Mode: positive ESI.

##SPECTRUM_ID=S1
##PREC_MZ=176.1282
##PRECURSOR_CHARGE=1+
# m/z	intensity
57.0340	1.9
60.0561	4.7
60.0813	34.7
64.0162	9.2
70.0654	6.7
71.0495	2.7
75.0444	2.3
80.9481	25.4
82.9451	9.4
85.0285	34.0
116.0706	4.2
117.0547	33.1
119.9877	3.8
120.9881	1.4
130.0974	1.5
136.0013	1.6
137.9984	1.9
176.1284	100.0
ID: The ion is C8H18NO3+. Estimated probability 0.96. Observed at 18 s.
Annotated peaks: 57.0340: C3H5O+; 60.0813: C3H10N+; 70.0654: C4H8N+; 71.0495: C4H7O+; 75.0444: C3H7O2+; 85.0285: C4H5O2+ loss of C4H13NO; 116.0706: C5H10NO2+ loss of C3H8O; 117.0547: C5H9O3+ loss of C3H9N; 176.1284: precursor

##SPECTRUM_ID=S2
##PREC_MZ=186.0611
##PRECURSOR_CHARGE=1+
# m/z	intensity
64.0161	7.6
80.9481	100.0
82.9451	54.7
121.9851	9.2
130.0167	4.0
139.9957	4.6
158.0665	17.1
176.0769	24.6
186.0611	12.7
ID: Unassigned. Observed at 15 s.

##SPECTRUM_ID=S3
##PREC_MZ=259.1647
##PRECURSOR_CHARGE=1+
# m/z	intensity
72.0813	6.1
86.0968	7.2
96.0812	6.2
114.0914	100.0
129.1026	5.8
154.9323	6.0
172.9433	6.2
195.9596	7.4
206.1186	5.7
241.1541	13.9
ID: Likely formula C12H22N2O4 ([M+H]+, ion C12H23N2O4+). Estimated probability 0.94. Observed at 82 s.
Ranked candidates for C12H22N2O4 [M+H]+: NC(=O)CCCCCNC(=O)CCCCC(=O)O (in silico): 15%; other: 85%
Annotated peaks: 72.0813: C4H10N+; 86.0968: C5H12N+; 96.0812: C6H10N+; 114.0914: C6H12NO+; 129.1026: C6H13N2O+; 206.1186: C12H16NO2+ loss of 2 H2O + NH3; 241.1541: C12H21N2O3+ loss of H2O

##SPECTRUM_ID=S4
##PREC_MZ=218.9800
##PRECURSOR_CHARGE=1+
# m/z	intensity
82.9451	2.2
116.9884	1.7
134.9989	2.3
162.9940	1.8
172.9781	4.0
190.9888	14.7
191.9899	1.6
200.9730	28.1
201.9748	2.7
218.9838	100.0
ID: Unassigned. Observed at 14 s.

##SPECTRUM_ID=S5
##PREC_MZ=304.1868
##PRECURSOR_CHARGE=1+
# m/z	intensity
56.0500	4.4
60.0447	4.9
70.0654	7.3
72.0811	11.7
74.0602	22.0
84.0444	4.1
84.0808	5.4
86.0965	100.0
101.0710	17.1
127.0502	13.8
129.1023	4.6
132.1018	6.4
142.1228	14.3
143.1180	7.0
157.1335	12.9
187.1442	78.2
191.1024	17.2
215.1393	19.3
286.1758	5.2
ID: Likely formula C13H25N3O5 ([M+H]+, ion C13H26N3O5+). Likely class: Polypeptides. Estimated probability 0.98. Observed at 36 s.
Ranked candidates for C13H25N3O5 [M+H]+: Ile-Thr-Ala, CCC(C)C(N)C(=O)NC(C(=O)NC(C)C(=O)O)C(C)O: 45%; Leu-Thr-Ala, CC(C)CC(N)C(=O)NC(C(=O)NC(C)C(=O)O)C(C)O: 6%; other: 49%
Annotated peaks: 56.0500: C3H6N+; 60.0447: C2H6NO+; 70.0654: C4H8N+; 72.0811: C4H10N+; 74.0602: C3H8NO+; 84.0444: C4H6NO+; 84.0808: C5H10N+; 86.0965: C5H12N+; 101.0710: C4H9N2O+; 127.0502: C5H7N2O2+; 129.1023: C6H13N2O+; 132.1018: C6H14NO2+; 142.1228: C8H16NO+; 143.1180: C7H15N2O+; 157.1335: C8H17N2O+; 187.1442: C9H19N2O2+; 191.1024: C7H15N2O4+; 215.1393: C10H19N2O3+ loss of C3H7NO2; 286.1758: C13H24N3O4+ loss of H2O

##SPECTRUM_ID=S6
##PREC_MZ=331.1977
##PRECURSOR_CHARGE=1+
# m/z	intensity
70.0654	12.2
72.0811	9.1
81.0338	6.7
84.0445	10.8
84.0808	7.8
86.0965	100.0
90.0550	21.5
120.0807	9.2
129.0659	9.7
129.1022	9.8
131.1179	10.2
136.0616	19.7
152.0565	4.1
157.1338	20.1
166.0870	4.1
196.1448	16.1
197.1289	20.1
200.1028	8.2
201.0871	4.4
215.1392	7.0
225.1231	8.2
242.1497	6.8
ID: Likely formula C14H26N4O5 ([M+H]+, ion C14H27N4O5+). Estimated probability 0.96. Observed at 31 s.
Ranked candidates for C14H26N4O5 [M+H]+: Gln-Leu-Ala, CC(C)CC(NC(=O)C(N)CCC(N)=O)C(=O)NC(C)C(=O)O: 12%; Gln-Ile-Ala, CCC(C)C(NC(=O)C(N)CCC(N)=O)C(=O)NC(C)C(=O)O: 5%; other: 83%
Annotated peaks: 70.0654: C4H8N+; 72.0811: C4H10N+; 81.0338: C5H5O+; 84.0445: C4H6NO+; 84.0808: C5H10N+; 86.0965: C5H12N+; 90.0550: C3H8NO2+; 120.0807: C8H10N+; 129.0659: C5H9N2O2+; 129.1022: C6H13N2O+; 131.1179: C6H15N2O+; 157.1338: C8H17N2O+; 166.0870: C9H12NO2+; 196.1448: C10H18N3O+; 197.1289: C10H17N2O2+; 200.1028: C8H14N3O3+; 201.0871: C8H13N2O4+; 215.1392: C10H19N2O3+; 225.1231: C11H17N2O3+; 242.1497: C11H20N3O3+ loss of C3H7NO2

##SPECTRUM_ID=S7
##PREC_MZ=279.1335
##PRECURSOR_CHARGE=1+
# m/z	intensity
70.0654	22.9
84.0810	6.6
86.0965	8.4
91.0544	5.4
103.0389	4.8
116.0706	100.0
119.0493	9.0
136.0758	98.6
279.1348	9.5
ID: [M+H]+, C14H18N2O4, NC(Cc1ccc(O)cc1)C(=O)N1CCCC1C(=O)O, tyrosyl-proline [level 2]. Belongs to Carboxylic acids and derivatives. Observed at 32 s.
Annotated peaks: 70.0654: C4H8N+ pyrrolinium (proline/pyrrolidine immonium); 84.0810: C5H10N+; 86.0965: C5H12N+; 91.0544: C7H7+ benzyl/tropylium; 116.0706: C5H10NO2+; 119.0493: C8H7O+; 136.0758: C8H10NO+ tyrosine immonium; 279.1348: precursor

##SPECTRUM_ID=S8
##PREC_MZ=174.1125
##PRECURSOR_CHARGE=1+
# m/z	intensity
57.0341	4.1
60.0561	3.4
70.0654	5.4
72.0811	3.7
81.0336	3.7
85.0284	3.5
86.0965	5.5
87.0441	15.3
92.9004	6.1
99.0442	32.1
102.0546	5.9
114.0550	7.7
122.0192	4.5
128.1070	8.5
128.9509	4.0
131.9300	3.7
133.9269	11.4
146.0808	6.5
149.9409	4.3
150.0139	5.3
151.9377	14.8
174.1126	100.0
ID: The ion is C8H16NO3+. Estimated probability 0.98. Observed at 28 s.
Annotated peaks: 57.0341: C3H5O+; 70.0654: C4H8N+; 72.0811: C4H10N+; 81.0336: C5H5O+ loss of C3H11NO2; 85.0284: C4H5O2+ loss of C4H11NO; 86.0965: C5H12N+ loss of C3H4O3; 87.0441: C4H7O2+ loss of C4H9NO; 99.0442: C5H7O2+ loss of C3H9NO; 102.0546: C4H8NO2+ loss of C4H8O; 114.0550: C5H8NO2+ loss of C3H8O; 128.1070: C7H14NO+ loss of CH2O2; 146.0808: C6H12NO3+ loss of C2H4; 174.1126: precursor

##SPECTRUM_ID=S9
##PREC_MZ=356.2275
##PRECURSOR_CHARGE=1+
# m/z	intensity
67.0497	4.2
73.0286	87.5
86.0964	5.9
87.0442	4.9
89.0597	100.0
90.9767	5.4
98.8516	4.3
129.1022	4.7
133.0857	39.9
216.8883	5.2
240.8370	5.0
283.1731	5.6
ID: Likely formula C15H30O8 ([M+NH4]+, ion C15H34NO8+). Estimated probability 0.96. Observed at 55 s.
Ranked candidates for C15H30O8 [M+NH4]+: CCOC(=O)CCOCCOCCOCCOCCOCCO: 18%; O=CCCOCCOCCOCCOCCOCCOCCO (in silico): 13%; OCCOCCOCCOCCOCCOCCOCC1CO1: 6%; other: 63%
Annotated peaks: 73.0286: C3H5O2+; 87.0442: C4H7O2+; 89.0597: C4H9O2+; 133.0857: C6H13O3+

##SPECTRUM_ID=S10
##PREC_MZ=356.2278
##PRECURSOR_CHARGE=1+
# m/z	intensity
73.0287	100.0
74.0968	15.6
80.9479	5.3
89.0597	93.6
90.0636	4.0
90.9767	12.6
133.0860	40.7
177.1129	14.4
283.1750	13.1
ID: Likely formula C15H30O8 ([M+NH4]+, ion C15H34NO8+). Estimated probability 0.97. Observed at 4 s.
Ranked candidates for C15H30O8 [M+NH4]+: CCOC(=O)CCOCCOCCOCCOCCOCCO: 18%; O=CCCOCCOCCOCCOCCOCCOCCO (in silico): 13%; OCCOCCOCCOCCOCCOCCOCC1CO1: 6%; other: 63%
Annotated peaks: 73.0287: C3H5O2+; 89.0597: C4H9O2+; 133.0860: C6H13O3+; 177.1129: C8H17O4+; 283.1750: C12H27O7+ loss of C3H7NO

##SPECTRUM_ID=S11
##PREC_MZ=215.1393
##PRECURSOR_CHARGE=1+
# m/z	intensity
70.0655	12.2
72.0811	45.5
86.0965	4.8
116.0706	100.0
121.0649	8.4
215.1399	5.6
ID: Putatively Valylproline (C10H18N2O3, [M+H]+): CC(C)C(N)C(=O)N1CCCC1C(=O)O. Compound class: Carboxylic acids and derivatives. Possibly an in-source product of S5. Observed at 33 s.
Annotated peaks: 70.0655: C4H8N+ pyrrolinium (proline/pyrrolidine immonium); 72.0811: C4H10N+ valine immonium; 86.0965: C5H12N+; 116.0706: C5H10NO2+ loss of C5H9NO; 215.1399: precursor

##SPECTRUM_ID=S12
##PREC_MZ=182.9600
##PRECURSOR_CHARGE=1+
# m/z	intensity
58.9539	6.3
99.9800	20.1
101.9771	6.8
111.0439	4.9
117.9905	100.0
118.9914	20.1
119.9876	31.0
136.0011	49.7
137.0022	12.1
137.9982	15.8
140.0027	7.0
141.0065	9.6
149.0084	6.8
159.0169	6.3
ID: Unknown. Observed at 14 s.

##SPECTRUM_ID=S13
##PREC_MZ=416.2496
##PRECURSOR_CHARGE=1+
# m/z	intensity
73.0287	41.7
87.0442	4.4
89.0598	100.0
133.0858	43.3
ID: Likely formula C17H34O10 ([M+NH4]+, ion C17H38NO10+). Likely class: Carboxylic acids and derivatives. Estimated probability 0.90. Observed at 9 s.
Ranked candidates for C17H34O10 [M+NH4]+: O=COCCOCCOCCOCCOCCOCCOCCOCCO (in silico): 21%; other: 79%
Annotated peaks: 73.0287: C3H5O2+; 87.0442: C4H7O2+; 89.0598: C4H9O2+; 133.0858: C6H13O3+

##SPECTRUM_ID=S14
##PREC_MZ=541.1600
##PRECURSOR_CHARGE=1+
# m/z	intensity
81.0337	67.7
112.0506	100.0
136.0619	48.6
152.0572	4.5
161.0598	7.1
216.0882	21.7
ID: No annotation. Observed at 26 s.

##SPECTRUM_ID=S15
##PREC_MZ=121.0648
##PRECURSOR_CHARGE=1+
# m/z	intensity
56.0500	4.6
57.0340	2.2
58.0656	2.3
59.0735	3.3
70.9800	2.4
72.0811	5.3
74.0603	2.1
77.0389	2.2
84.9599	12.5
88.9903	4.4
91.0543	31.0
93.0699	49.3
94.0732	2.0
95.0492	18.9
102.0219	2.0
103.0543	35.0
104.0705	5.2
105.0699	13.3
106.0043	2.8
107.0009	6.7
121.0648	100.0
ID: The ion is C8H9O+. Estimated probability 1.00. Observed at 20 s.
Annotated peaks: 57.0340: C3H5O+ loss of C5H4; 77.0389: C6H5+ loss of C2H4O; 91.0543: C7H7+ loss of CH2O; 93.0699: C7H9+ loss of CO; 95.0492: C6H7O+ loss of C2H2; 103.0543: C8H7+ loss of H2O; 121.0648: precursor

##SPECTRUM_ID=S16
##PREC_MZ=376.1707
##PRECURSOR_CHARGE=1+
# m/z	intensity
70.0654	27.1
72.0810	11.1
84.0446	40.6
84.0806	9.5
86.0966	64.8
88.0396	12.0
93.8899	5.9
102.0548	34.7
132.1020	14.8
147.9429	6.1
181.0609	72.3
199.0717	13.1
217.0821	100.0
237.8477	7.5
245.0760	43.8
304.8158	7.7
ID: Likely formula C15H25N3O8 ([M+H]+, ion C15H26N3O8+). Likely class: Polypeptides. Estimated probability 0.96. Observed at 62 s.
Ranked candidates for C15H25N3O8 [M+H]+: Asp-Glu-Leu, CC(C)CC(NC(=O)C(CCC(=O)O)NC(=O)C(N)CC(=O)O)C(=O)O: 10%; Asp-Glu-Ile, CCC(C)C(NC(=O)C(CCC(=O)O)NC(=O)C(N)CC(=O)O)C(=O)O: 7%; Glu-Asp-Ile, CCC(C)C(NC(=O)C(CC(=O)O)NC(=O)C(N)CCC(=O)O)C(=O)O: 4%; other: 79%
Annotated peaks: 70.0654: C4H8N+; 72.0810: C4H10N+; 84.0446: C4H6NO+; 84.0806: C5H10N+; 86.0966: C5H12N+; 88.0396: C3H6NO2+; 102.0548: C4H8NO2+; 132.1020: C6H14NO2+; 181.0609: C8H9N2O3+; 199.0717: C8H11N2O4+; 217.0821: C8H13N2O5+; 245.0760: C9H13N2O6+

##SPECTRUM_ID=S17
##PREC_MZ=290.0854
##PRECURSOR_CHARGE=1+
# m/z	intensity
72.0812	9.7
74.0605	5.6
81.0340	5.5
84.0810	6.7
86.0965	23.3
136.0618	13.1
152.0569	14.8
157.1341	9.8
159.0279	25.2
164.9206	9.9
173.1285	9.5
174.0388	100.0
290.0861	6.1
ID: Likely formula C10H13N5O4 ([M+Na]+, ion C10H13N5NaO4+). Likely class: Purine nucleosides. Estimated probability 0.91. Observed at 24 s.
Ranked candidates for C10H13N5O4 [M+Na]+: 2'-Deoxyguanosine, N=c1nc(O)c2ncn(C3CC(O)C(CO)O3)c2[nH]1: 30%; Nn1cnc2c(ncn2C2CC(O)C(CO)O2)c1=O: 23%; Nc1nc(=O)c2ncn(C3OC(CO)CC3O)c2[nH]1: 3%; other: 44%
Annotated peaks: 72.0812: C4H10N+; 74.0605: C3H8NO+; 81.0340: C5H5O+; 84.0810: C5H10N+; 136.0618: C5H6N5+; 152.0569: C5H6N5O+; 159.0279: C5H4N4NaO+; 174.0388: C5H5N5NaO+; 290.0861: precursor

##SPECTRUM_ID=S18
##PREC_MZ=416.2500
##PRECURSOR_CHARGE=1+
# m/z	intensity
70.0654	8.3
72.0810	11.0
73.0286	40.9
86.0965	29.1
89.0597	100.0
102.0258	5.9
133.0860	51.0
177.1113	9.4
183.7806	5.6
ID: The ion is C17H38NO10+. Likely class: Carboxylic acids and derivatives. Estimated probability 0.90. Observed at 77 s.
Annotated peaks: 73.0286: C3H5O2+; 89.0597: C4H9O2+; 133.0860: C6H13O3+; 177.1113: C8H17O4+

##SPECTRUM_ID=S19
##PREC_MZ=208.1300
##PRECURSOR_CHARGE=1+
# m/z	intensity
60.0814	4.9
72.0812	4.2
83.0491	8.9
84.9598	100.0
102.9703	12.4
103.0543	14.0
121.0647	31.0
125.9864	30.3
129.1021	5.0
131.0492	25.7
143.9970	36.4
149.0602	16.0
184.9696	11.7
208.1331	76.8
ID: Unassigned. Observed at 38 s.

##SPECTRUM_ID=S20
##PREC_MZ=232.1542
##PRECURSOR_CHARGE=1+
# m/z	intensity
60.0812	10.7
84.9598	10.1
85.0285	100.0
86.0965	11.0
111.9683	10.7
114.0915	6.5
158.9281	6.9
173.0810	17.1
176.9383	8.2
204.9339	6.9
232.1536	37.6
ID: Fragments are those of a acylcarnitine. Mass fits CAR 4:0, C11H21NO4, as [M+H]+. Observed at 43 s.
Annotated peaks: 60.0812: C3H10N+; 85.0285: C4H5O2+; 86.0965: C5H12N+; 114.0915: C6H12NO+; 173.0810: C8H13O4+ loss of C3H9N; 232.1536: precursor

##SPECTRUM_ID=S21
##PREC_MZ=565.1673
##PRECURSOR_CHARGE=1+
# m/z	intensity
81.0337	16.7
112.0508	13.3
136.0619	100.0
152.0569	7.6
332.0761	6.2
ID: Likely formula C20H25N10O8P ([M+H]+, ion C20H26N10O8P+). Likely class: Purine nucleotides. Estimated probability 0.96. Observed at 31 s.
Ranked candidates for C20H25N10O8P [M+H]+: dApdA, Nc1ncnc2c1ncn2C1CC(O)C(COP(=O)(O)OC2CC(n3cnc4c(N)ncnc43)OC2CO)O1: 26%; Nc1ncnc2c1ncn2C1CC(O)C(COP(=O)(O)OCC2OC(n3cnc4c(N)ncnc43)CC2O)O1: 19%; other: 55%
Annotated peaks: 81.0337: C5H5O+; 112.0508: C4H6N3O+; 136.0619: C5H6N5+; 152.0569: C5H6N5O+

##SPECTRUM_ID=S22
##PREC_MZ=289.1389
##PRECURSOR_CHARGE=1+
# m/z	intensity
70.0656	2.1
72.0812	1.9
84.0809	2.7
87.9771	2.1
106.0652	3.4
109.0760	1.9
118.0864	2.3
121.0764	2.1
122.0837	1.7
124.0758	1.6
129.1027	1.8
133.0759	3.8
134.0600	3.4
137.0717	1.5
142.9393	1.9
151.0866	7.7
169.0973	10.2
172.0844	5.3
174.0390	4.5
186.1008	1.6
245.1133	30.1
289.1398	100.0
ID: Likely formula C12H20N2O6 ([M+H]+, ion C12H21N2O6+). Likely class: Carboxylic acids and derivatives. Estimated probability 0.95. Observed at 21 s.
Ranked candidates for C12H20N2O6 [M+H]+: COC1=C(NC(C(=O)O)C(C)O)CC(O)(CO)CC1=N: 45%; CN=C1CC(O)(CO)CC(NC(C(=O)O)C(C)O)=C1O (in silico): 3%; other: 52%
Annotated peaks: 70.0656: C4H8N+; 72.0812: C4H10N+; 84.0809: C5H10N+; 106.0652: C7H8N+; 109.0760: C6H9N2+; 118.0864: C5H12NO2+; 121.0764: C7H9N2+; 124.0758: C7H10NO+; 129.1027: C6H13N2O+; 133.0759: C8H9N2+; 134.0600: C8H8NO+; 137.0717: C7H9N2O+; 151.0866: C8H11N2O+; 169.0973: C8H13N2O2+; 174.0390: C6H8NO5+; 245.1133: C10H17N2O5+ loss of C2H4O; 289.1398: precursor

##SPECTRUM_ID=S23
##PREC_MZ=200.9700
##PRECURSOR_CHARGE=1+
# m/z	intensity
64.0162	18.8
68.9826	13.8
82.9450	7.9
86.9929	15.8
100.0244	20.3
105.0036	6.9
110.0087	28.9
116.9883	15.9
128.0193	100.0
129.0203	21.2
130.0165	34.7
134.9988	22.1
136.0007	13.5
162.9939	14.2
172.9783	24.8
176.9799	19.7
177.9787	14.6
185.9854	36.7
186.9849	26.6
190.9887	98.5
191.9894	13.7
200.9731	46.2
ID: No annotation. Observed at 14 s.

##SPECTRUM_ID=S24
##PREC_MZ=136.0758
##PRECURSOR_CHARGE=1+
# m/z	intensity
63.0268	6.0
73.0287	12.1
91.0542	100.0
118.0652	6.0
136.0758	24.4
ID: The ion is C8H10NO+. Estimated probability 1.00. Observed at 97 s.
Annotated peaks: 91.0542: C7H7+ loss of CH3NO; 118.0652: C8H8N+ loss of H2O; 136.0758: precursor

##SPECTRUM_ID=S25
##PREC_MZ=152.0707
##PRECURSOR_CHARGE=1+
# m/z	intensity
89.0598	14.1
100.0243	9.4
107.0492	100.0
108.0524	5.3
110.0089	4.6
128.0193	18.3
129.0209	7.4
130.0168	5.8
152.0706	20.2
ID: The ion is C8H10NO2+. Estimated probability 0.99. Observed at 34 s.
Annotated peaks: 107.0492: C7H7O+ loss of CH3NO; 152.0706: precursor

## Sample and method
Source given for the study: environmental samples
Acquired on: Q Exactive
Preparation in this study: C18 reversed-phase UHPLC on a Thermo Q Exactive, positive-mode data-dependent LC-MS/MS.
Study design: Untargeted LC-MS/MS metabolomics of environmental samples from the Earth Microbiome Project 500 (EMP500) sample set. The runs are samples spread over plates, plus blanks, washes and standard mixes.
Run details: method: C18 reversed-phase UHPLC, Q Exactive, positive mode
Dataset: EMP 500 Metabolomics
